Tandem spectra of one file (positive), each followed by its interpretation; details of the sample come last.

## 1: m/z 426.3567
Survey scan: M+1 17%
203.1273:100[C10H19O4+] 85.0288:88[C4H5O2+] 426.3580:53[C25H48NO4+ (precursor)] 237.1452:32 139.1116:26[C9H15O+] 185.1170:25[C10H17O3+] 177.0879:24 179.1037:23 71.0860:23[C5H11+] 57.0704:22[C4H9+]
What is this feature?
Level 3: CAR 18:1 | C25H47NO4 | [M+H]+. Observed at 6.3 min. Collision energy 40.

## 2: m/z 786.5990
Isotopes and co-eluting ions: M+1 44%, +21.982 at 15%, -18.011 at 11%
184.0730:100[C5H15NO4P+] 86.0967:22[C5H12N+] 124.9997:16[C2H6O4P+] 60.0813:5[C3H10N+] 185.0766:4 71.0734:3 98.9845:2
What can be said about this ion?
PC 36:2, C44H84NO8P, [M+H]+; phosphatidylcholine by its class-specific fragments. Observed at 6.3 min. Collision energy 40.

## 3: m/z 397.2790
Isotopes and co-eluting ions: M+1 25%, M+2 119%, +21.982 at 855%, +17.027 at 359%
89.0600:100[C4H9O2+] 147.1012:41[C7H15O3+] 59.0497:32[C3H7O+] 119.0855:29[C9H11+] 85.0288:28[C4H5O2+] 205.1437:13[C10H21O4+] 70.0654:7 87.0447:7[C4H7O2+] 57.0345:5[C3H5O+] 129.0913:4[C7H13O2+]
What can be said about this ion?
Ion C19H41O8+, likely [M+H]+ of C19H40O8; structure open. Class: Organooxygen compounds. Estimated probability 0.94. Observed at 6.3 min. Collision energy 40.
Candidates for C19H40O8 [M+H]+, with the chance of each: CC(CO)OCC(C)OCC(C)OCC(C)OCC(C)OCCOCCO (in silico) 7% | COCC(O)COC(C)COC(C)COC(C)COC(C)COC(C)CO 6% | not listed 87%

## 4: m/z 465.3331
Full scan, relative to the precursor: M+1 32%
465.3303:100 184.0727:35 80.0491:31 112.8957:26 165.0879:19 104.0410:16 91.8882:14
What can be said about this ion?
Unknown. Observed at 6.3 min. Collision energy 40.

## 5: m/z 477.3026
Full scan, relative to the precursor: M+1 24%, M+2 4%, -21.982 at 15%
477.3022:100[C22H46NaO9+ (precursor)] 337.2735:6[C21H37O3+] 53.0302:3 53.0366:2 102.1280:2 81.0703:1[C6H9+] 67.0544:1[C5H7+] 60.0449:1 95.0855:1[C7H11+] 55.0546:1[C4H7+]
Which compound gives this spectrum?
Ion C22H46NaO9+, likely [M+Na]+ of C22H46O9; structure open. Class: Organooxygen compounds. Another ion of the same compound would help confirm this. Estimated probability 0.92. Observed at 6.3 min. Collision energy 40.

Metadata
Organism: Homo sapiens
Acquired on: Thermo Q Exactive HF-X Orbitrap
Run details: method: positive ion mode; genotype: non-targeting control shRNA; material: gastric cancer cells; strain: SNU-668 Erastin-resistant; chromatography: Reversed phase; ACQUITY UPLC HSS T3 (100 x 2.1 mm, 1.8 µm); treatment: Control
Study: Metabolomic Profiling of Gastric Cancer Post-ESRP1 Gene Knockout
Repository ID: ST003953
